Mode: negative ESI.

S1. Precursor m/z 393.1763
mz=393.1763, intensity=100, ann=precursor
mz=261.1340, intensity=64, ann=C12H21O6-
mz=59.0138, intensity=48, ann=C2H3O2-
mz=101.0244, intensity=42, ann=C4H5O3-
mz=71.0138, intensity=41, ann=C3H3O2-
mz=85.0295, intensity=22, ann=C4H5O2-
mz=73.0294, intensity=21, ann=C3H5O2-
mz=113.0244, intensity=18, ann=C5H5O3-
mz=161.0454, intensity=16, ann=C6H9O5-
mz=191.0558, intensity=13, ann=C7H11O6-
-> Composition C17H29O10-; not identified further. Class: Fatty Acyls. Energy setting: 27.5.

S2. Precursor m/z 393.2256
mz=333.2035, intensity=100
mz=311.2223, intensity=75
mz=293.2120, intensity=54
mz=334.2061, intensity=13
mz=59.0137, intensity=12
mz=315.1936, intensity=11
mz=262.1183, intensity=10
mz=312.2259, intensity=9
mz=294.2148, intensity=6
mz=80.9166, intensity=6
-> Not annotated. Energy setting: 27.5.

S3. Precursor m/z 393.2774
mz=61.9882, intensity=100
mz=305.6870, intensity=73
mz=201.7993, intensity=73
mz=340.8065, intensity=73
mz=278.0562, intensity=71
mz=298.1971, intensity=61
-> Unknown. Energy setting: 27.5.

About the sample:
Organism listed for the study: Coffea arabica
Instrument: Q Exactive
Data set: Reference metabolome of Coffea arabica, several tissues, redundant spectra removed
